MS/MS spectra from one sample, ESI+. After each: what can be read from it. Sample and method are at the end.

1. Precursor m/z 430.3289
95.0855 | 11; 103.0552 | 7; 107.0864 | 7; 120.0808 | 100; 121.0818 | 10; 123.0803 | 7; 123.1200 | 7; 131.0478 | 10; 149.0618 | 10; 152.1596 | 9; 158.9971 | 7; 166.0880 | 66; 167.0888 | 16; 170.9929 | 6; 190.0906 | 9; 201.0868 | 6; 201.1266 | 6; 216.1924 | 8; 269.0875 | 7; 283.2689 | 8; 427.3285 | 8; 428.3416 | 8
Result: Composition C27H44NO3+; not identified further. Elutes at 8.6 min.
Peak assignments: 95.0855 = C7H11+; 103.0552 = C8H7+; 107.0864 = C8H11+; 120.0808 = C8H10N+; 123.0803 = C8H11O+; 131.0478 = C9H7O+; 166.0880 = C9H12NO2+; 201.1266 = C14H17O+

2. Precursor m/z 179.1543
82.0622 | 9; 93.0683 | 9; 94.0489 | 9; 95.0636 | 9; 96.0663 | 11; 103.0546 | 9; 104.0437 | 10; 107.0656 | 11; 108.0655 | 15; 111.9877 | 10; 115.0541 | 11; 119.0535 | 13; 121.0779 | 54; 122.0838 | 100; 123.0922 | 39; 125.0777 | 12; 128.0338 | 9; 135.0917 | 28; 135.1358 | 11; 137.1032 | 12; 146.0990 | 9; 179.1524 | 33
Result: C11H19N2+; most likely C11H18N2 as [M+H]+. No structure assigned. Elutes at 5.2 min.
Possible structures for C11H18N2 [M+H]+ (probability): Cc1cnc(C)c(CCC(C)C)n1 0.13; 2-ethyl-3-(2-methylbutyl)pyrazine, CCc1nccnc1CC(C)CC 0.13; 2,3-dimethyl-5-(2-methylbutyl)pyrazine, CCC(C)Cc1cnc(C)c(C)n1 0.08; something else 0.66
Peak assignments: 93.0683 = C7H9+ (loss of C4H10N2); 121.0779 = C7H9N2+ (loss of C4H10); 123.0922 = C7H11N2+ (loss of C4H8); 135.0917 = C8H11N2+ (loss of C3H8); 179.1524 = C11H19N2+ precursor

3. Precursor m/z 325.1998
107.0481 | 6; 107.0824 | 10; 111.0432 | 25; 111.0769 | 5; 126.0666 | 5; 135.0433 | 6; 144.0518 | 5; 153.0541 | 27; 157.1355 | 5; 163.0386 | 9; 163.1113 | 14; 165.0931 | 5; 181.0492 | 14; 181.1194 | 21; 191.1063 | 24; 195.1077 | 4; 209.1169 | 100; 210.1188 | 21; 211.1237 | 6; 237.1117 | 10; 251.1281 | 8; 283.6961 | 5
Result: C18H29O5+; most likely C18H28O5 as [M+H]+. No structure assigned. Elutes at 6.4 min.
Peak assignments: 107.0481 = C7H7O+; 111.0432 = C6H7O2+; 135.0433 = C8H7O2+; 153.0541 = C8H9O3+; 163.0386 = C9H7O3+; 163.1113 = C11H15O+; 165.0931 = C10H13O2+; 181.0492 = C9H9O4+; 191.1063 = C12H15O2+; 209.1169 = C12H17O3+; 237.1117 = C13H17O4+ (loss of C5H12O); 251.1281 = C14H19O4+ (loss of C4H10O)

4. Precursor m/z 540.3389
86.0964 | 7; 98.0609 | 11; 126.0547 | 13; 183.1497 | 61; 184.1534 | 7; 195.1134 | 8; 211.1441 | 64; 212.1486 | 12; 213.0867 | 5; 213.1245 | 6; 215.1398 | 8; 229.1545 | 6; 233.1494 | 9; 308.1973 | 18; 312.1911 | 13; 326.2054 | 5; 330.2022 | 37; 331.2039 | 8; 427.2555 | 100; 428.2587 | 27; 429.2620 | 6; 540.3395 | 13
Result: C26H46N5O7+; most likely C26H45N5O7 as [M+H]+. No structure assigned. Class: Polypeptides. Elutes at 3.2 min.
Possible structures for C26H45N5O7 [M+H]+ (probability): CCC(C)C(N)C(=O)N1CCCC1C(=O)N1CCCC1C(=O)NC(CC(C)C)C(=O)NC(C(=O)O)C(C)O 0.46; CCC(C)C(N)C(=O)N1CCCC1C(=O)N1CCCC1C(=O)NC(C(=O)NC(C(=O)O)C(C)O)C(C)CC (in silico) 0.04; CC(C)CC(N)C(=O)N1CCCC1C(=O)N1CCCC1C(=O)NC(CC(C)C)C(=O)NC(C(=O)O)C(C)O (in silico) 0.03; something else 0.47
Peak assignments: 86.0964 = C5H12N+; 98.0609 = C5H8NO+; 126.0547 = C6H8NO2+; 183.1497 = C10H19N2O+; 195.1134 = C10H15N2O2+; 211.1441 = C11H19N2O2+; 213.0867 = C9H13N2O4+; 213.1245 = C10H17N2O3+; 215.1398 = C10H19N2O3+; 229.1545 = C11H21N2O3+; 233.1494 = C10H21N2O4+; 308.1973 = C16H26N3O3+; 540.3395 = C26H46N5O7+ precursor

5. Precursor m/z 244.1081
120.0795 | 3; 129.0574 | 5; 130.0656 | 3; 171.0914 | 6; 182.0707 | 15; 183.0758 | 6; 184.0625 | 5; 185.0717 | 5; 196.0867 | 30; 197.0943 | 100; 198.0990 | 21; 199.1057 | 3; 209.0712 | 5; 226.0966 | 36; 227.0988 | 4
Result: C13H14N3O2+; most likely C13H13N3O2 as [M+H]+. No structure assigned. Elutes at 5.1 min.
Peak assignments: 171.0914 = C11H11N2+ (loss of C2H3NO2); 182.0707 = C11H8N3+ (loss of C2H6O2); 185.0717 = C11H9N2O+ (loss of C2H5NO); 196.0867 = C12H10N3+ (loss of CH4O2); 209.0712 = C13H9N2O+ (loss of H2O + NH3); 226.0966 = C13H12N3O+ (loss of H2O)

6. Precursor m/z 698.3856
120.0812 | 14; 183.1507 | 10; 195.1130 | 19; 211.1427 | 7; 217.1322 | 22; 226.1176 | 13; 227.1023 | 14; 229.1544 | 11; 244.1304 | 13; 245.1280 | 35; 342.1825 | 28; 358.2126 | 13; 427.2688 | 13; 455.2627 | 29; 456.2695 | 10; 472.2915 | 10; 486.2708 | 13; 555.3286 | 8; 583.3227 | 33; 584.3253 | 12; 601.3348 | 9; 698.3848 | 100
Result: C35H52N7O8+; most likely C35H51N7O8 as [M+H]+. No structure assigned. Class: Polypeptides. Elutes at 3.6 min.
Peak assignments: 120.0812 = C8H10N+; 183.1507 = C10H19N2O+; 195.1130 = C10H15N2O2+; 226.1176 = C10H16N3O3+; 229.1544 = C11H21N2O3+; 245.1280 = C14H17N2O2+; 601.3348 = C30H45N6O7+ (loss of C5H7NO); 698.3848 = C35H52N7O8+ precursor

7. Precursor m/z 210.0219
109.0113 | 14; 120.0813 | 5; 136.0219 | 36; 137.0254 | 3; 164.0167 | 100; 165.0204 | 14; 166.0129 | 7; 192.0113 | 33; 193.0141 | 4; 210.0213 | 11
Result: C9H8NO3S+; most likely C9H7NO3S as [M+H]+. No structure assigned. Elutes at 2.7 min.
Possible structures for C9H7NO3S [M+H]+ (probability): 2-(2-oxo-1,3-benzothiazol-3-yl)acetic acid, O=C(O)Cn1c(=O)sc2ccccc21 0.17; 2-(2-thiophen-2-yl-1,3-oxazol-4-yl)acetic acid, O=C(O)Cc1coc(-c2cccs2)n1 0.09; something else 0.74
Peak assignments: 109.0113 = C6H5S+; 136.0219 = C7H6NS+ (loss of C2H2O3); 164.0167 = C8H6NOS+ (loss of CH2O2); 192.0113 = C9H6NO2S+ (loss of H2O); 210.0213 = C9H8NO3S+ precursor

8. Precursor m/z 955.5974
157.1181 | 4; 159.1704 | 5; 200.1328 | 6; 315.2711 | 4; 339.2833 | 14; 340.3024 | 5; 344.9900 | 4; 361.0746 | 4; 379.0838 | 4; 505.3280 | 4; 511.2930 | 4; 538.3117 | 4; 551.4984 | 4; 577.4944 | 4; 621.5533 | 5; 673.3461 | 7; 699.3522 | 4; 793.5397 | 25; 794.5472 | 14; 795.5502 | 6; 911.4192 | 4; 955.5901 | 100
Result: Not annotated. Elutes at 10.8 min.

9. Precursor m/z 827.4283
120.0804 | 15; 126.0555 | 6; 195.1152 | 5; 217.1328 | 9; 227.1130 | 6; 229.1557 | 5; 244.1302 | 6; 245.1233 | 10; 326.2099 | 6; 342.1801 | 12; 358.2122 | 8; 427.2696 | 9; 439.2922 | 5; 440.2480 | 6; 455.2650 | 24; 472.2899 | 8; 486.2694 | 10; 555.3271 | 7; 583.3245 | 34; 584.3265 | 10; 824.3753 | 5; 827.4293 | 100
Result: C40H59N8O11+; most likely C40H58N8O11 as [M+H]+. No structure assigned. Class: Polypeptides. Elutes at 3.5 min.
Peak assignments: 120.0804 = C8H10N+; 126.0555 = C6H8NO2+; 217.1328 = C13H17N2O+; 229.1557 = C11H21N2O3+; 827.4293 = C40H59N8O11+ precursor

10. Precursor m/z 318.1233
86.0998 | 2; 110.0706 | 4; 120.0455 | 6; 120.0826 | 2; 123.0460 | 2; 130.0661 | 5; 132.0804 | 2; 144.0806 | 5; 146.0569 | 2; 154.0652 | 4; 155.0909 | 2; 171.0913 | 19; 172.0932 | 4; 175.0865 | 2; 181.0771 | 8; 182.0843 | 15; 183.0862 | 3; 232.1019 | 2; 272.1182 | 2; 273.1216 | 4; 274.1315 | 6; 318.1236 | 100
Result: Composition C19H16N3O2+; not identified further. Elutes at 3.7 min.
Peak assignments: 110.0706 = C5H8N3+; 120.0455 = C7H6NO+; 120.0826 = C8H10N+; 123.0460 = C7H7O2+; 130.0661 = C9H8N+; 132.0804 = C9H10N+; 144.0806 = C10H10N+; 154.0652 = C11H8N+; 171.0913 = C11H11N2+; 175.0865 = C10H11N2O+; 181.0771 = C12H9N2+; 272.1182 = C18H14N3+ (loss of CH2O2); 274.1315 = C18H16N3+ (loss of CO2); 318.1236 = C19H16N3O2+ precursor

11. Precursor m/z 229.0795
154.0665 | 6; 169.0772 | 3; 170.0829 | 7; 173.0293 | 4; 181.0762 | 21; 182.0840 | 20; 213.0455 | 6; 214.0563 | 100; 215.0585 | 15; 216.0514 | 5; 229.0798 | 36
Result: C13H13N2S+; most likely C13H12N2S as [M+H]+. No structure assigned. Elutes at 3.9 min.
Possible structures for C13H12N2S [M+H]+ (probability): 1-methyl-4-methylthio-beta-carboline, CSc1cnc(C)c2[nH]c3ccccc3c12 0.41; CSc1ccc2c(c1)[nH]c1c(C)nccc12 (in silico) 0.03; CSc1cc2c([nH]c3ccccc32)c(C)n1 (in silico) 0.03; something else 0.53
Peak assignments: 154.0665 = C11H8N+ (loss of C2H5NS); 181.0762 = C12H9N2+ (loss of CH4S); 229.0798 = C13H13N2S+ precursor

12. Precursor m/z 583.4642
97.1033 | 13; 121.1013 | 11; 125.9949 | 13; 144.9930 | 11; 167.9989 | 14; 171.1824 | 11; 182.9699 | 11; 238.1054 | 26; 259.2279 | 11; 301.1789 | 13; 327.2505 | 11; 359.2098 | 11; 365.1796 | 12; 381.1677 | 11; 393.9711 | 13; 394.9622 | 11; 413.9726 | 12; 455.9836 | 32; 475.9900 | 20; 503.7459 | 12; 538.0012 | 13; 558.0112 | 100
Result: No annotation. Elutes at 9.4 min.

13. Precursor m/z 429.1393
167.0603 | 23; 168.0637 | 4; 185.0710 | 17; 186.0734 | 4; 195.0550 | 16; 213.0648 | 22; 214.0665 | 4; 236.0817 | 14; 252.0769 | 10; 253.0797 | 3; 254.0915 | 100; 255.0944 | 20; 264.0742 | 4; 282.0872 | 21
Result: C20H21N4O7+; most likely C20H20N4O7 as [M+H]+. No structure assigned. Class: Carboxylic acids and derivatives. Elutes at 4.2 min.
Possible structures for C20H20N4O7 [M+H]+ (probability): O=C(O)CCC(NC(=O)C(CO)NC(=O)c1cc2c(cn1)[nH]c1ccccc12)C(=O)O (in silico) 0.22; something else 0.78
Peak assignments: 167.0603 = C11H7N2+; 185.0710 = C11H9N2O+; 195.0550 = C12H7N2O+; 213.0648 = C12H9N2O2+; 236.0817 = C14H10N3O+; 252.0769 = C14H10N3O2+; 254.0915 = C14H12N3O2+; 282.0872 = C15H12N3O3+

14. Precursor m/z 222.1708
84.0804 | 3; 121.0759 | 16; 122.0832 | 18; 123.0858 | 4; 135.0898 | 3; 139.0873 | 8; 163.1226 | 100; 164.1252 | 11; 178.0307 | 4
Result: C11H20N5+; most likely C11H19N5 as [M+H]+. No structure assigned. Elutes at 2.2 min.
Peak assignments: 121.0759 = C7H9N2+; 163.1226 = C10H15N2+ (loss of CH5N3)

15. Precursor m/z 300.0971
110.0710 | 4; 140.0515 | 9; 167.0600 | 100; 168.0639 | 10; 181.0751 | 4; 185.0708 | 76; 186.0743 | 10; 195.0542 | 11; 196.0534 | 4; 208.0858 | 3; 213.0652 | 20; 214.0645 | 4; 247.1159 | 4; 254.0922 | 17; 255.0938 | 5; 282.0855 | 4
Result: C15H14N3O4+; most likely C15H13N3O4 as [M+H]+. No structure assigned. Elutes at 4.3 min.
Possible structures for C15H13N3O4 [M+H]+ (probability): O=C(NC(CO)C(=O)O)c1cc2c(cn1)[nH]c1ccccc12 (in silico) 0.16; O=C(NC(CO)C(=O)O)c1nccc2c1[nH]c1ccccc12 (in silico) 0.04; something else 0.80
Peak assignments: 140.0515 = C10H6N+; 167.0600 = C11H7N2+; 185.0708 = C11H9N2O+; 195.0542 = C12H7N2O+; 213.0652 = C12H9N2O2+ (loss of C3H5NO2); 254.0922 = C14H12N3O2+ (loss of CH2O2)

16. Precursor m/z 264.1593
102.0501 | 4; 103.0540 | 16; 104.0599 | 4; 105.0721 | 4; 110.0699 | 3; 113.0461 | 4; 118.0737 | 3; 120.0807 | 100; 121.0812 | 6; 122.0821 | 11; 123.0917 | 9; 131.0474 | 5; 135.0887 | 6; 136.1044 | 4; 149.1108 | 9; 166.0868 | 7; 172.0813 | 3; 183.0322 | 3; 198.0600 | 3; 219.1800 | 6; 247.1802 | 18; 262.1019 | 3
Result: C15H22NO3+; most likely C15H21NO3 as [M+H]+. No structure assigned. Class: Carboxylic acids and derivatives. Elutes at 4.9 min.
Possible structures for C15H21NO3 [M+H]+ (probability): Phe-C6:0, CCCCCC(=O)NC(Cc1ccccc1)C(=O)O 0.12; 2-(4-methylpentanoylamino)-3-phenylpropanoic acid, CC(C)CCC(=O)NC(Cc1ccccc1)C(=O)O 0.11; something else 0.77
Peak assignments: 103.0540 = C8H7+; 120.0807 = C8H10N+; 122.0821 = C4H12NO3+; 131.0474 = C9H7O+; 166.0868 = C9H12NO2+ (loss of C6H10O)

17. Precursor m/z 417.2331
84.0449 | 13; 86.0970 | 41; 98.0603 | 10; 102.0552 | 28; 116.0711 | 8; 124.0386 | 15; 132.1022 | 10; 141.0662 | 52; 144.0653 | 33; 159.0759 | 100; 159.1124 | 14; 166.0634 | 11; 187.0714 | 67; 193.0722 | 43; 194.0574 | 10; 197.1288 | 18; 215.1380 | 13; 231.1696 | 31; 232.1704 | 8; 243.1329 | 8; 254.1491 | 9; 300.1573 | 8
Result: C18H33N4O7+; most likely C18H32N4O7 as [M+H]+. No structure assigned. Elutes at 2.6 min.
Peak assignments: 84.0449 = C4H6NO+; 86.0970 = C5H12N+; 98.0603 = C5H8NO+; 102.0552 = C4H8NO2+; 116.0711 = C5H10NO2+; 124.0386 = C6H6NO2+; 132.1022 = C6H14NO2+; 141.0662 = C6H9N2O2+; 144.0653 = C6H10NO3+; 159.0759 = C6H11N2O3+; 159.1124 = C7H15N2O2+; 166.0634 = C12H8N+; 187.0714 = C7H11N2O4+; 194.0574 = C8H8N3O3+; 197.1288 = C10H17N2O2+; 215.1380 = C10H19N2O3+; 231.1696 = C11H23N2O3+; 254.1491 = C12H20N3O3+; 300.1573 = C13H22N3O5+

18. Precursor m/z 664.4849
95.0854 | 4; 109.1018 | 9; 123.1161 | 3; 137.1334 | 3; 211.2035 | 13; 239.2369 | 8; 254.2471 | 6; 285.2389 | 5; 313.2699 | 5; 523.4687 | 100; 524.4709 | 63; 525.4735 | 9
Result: C35H71NO8P+; most likely C35H70NO8P as [M+H]+. No structure assigned. Class: Glycerophospholipids. Elutes at 14.0 min.
Peak assignments: 95.0854 = C7H11+; 109.1018 = C8H13+; 211.2035 = C14H27O+; 239.2369 = C16H31O+; 254.2471 = C16H32NO+; 523.4687 = C33H63O4+; 524.4709 = C32H62NO4+

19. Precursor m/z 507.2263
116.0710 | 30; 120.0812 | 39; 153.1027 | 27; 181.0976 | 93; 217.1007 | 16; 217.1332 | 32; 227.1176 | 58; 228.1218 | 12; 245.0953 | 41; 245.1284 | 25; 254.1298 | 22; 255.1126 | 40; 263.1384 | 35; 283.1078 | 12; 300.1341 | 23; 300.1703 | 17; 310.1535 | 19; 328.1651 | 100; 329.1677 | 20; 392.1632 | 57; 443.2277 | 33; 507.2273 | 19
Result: C24H35N4O6S+; most likely C24H34N4O6S as [M+H]+. No structure assigned. Class: Polypeptides. Elutes at 3.0 min.
Possible structures for C24H34N4O6S [M+H]+ (probability): CS(=O)CCC(N)C(=O)N1CCCC1C(=O)NC(Cc1ccccc1)C(=O)N1CCCC1C(=O)O (in silico) 0.11; something else 0.89
Peak assignments: 116.0710 = C5H10NO2+; 120.0812 = C8H10N+; 153.1027 = C8H13N2O+; 181.0976 = C9H13N2O2+; 217.1332 = C13H17N2O+; 245.1284 = C14H17N2O2+; 263.1384 = C14H19N2O3+; 300.1341 = C16H18N3O3+; 300.1703 = C17H22N3O2+; 310.1535 = C18H20N3O2+; 328.1651 = C18H22N3O3+; 507.2273 = C24H35N4O6S+ precursor

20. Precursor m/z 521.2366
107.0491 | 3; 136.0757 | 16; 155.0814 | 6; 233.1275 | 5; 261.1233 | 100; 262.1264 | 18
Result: Composition C28H33N4O6+; not identified further. Class: Carboxylic acids and derivatives. Elutes at 1.9 min.
Peak assignments: 136.0757 = C8H10NO+; 155.0814 = C7H11N2O2+; 233.1275 = C13H17N2O2+; 261.1233 = C14H17N2O3+

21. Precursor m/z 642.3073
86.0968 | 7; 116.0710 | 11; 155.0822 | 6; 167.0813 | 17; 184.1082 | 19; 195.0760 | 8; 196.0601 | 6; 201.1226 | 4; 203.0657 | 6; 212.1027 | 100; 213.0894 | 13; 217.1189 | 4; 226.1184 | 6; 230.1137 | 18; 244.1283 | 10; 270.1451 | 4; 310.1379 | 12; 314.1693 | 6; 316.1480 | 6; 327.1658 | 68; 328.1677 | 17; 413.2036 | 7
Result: C27H44N7O11+; most likely C27H43N7O11 as [M+H]+. No structure assigned. Elutes at 2.8 min.
Peak assignments: 86.0968 = C5H12N+; 116.0710 = C5H10NO2+; 155.0822 = C7H11N2O2+; 167.0813 = C8H11N2O2+; 184.1082 = C8H14N3O2+; 195.0760 = C9H11N2O3+; 201.1226 = C9H17N2O3+; 212.1027 = C9H14N3O3+; 226.1184 = C10H16N3O3+

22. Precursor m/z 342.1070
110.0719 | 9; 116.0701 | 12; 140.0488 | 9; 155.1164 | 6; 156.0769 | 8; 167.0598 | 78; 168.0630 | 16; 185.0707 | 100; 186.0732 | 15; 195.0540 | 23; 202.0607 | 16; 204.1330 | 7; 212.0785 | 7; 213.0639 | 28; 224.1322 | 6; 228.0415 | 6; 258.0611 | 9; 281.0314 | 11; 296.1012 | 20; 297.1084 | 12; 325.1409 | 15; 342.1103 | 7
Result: C17H16N3O5+; most likely C17H15N3O5 as [M+H]+. No structure assigned. Class: Carboxylic acids and derivatives. Elutes at 4.5 min.
Possible structures for C17H15N3O5 [M+H]+ (probability): O=C(O)CCC(NC(=O)c1cc2c(cn1)[nH]c1ccccc12)C(=O)O (in silico) 0.09; O=C(O)CCC(NC(=O)c1nccc2c1[nH]c1ccccc12)C(=O)O (in silico) 0.04; something else 0.87
Peak assignments: 110.0719 = C5H8N3+; 116.0701 = C5H10NO2+; 140.0488 = C10H6N+; 156.0769 = C6H10N3O2+; 167.0598 = C11H7N2+; 185.0707 = C11H9N2O+; 195.0540 = C12H7N2O+; 202.0607 = C10H8N3O2+; 228.0415 = C11H6N3O3+; 296.1012 = C16H14N3O3+ (loss of CH2O2); 342.1103 = C17H16N3O5+ precursor

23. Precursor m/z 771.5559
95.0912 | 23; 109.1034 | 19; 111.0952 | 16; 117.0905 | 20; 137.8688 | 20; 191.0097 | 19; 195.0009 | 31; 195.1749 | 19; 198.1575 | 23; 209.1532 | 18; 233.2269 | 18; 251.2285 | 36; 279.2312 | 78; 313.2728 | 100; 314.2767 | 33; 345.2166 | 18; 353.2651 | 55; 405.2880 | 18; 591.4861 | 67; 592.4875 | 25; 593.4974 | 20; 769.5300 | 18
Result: Unknown. Elutes at 10.0 min.

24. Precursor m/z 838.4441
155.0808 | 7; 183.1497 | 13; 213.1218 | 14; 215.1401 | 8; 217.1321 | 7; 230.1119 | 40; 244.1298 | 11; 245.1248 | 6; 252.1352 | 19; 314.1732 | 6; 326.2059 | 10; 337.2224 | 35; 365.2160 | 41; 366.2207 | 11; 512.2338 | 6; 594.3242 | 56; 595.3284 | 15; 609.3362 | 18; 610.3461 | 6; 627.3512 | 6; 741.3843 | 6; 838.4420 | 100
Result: C41H60N9O10+; most likely C41H59N9O10 as [M+H]+. No structure assigned. Class: Peptidomimetics. Elutes at 3.6 min.
Possible structures for C41H59N9O10 [M+H]+ (probability): CCC(C)C(NC(=O)C1CCCN1C(=O)CNC(=O)C1CCCN1C(=O)C(Cc1ccccc1)NC(=O)C1CCCN1)C(=O)N1CCCC1C(=O)NC(CC(N)=O)C(=O)O 0.52; CC(C)CC(NC(=O)C1CCCN1C(=O)CNC(=O)C1CCCN1C(=O)C(Cc1ccccc1)NC(=O)C1CCCN1)C(=O)N1CCCC1C(=O)NC(CC(N)=O)C(=O)O (in silico) 0.05; something else 0.43
Peak assignments: 183.1497 = C10H19N2O+; 215.1401 = C10H19N2O3+; 252.1352 = C12H18N3O3+; 741.3843 = C37H53N6O10+ (loss of C4H7N3); 838.4420 = C41H60N9O10+ precursor

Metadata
Source given for the study: environmental samples
MS platform: maXis
Preparation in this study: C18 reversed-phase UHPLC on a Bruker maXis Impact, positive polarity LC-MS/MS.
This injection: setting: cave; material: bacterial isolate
Title: Cave Bacteria Metabolic Profiling
Keywords: Cave Bacteria
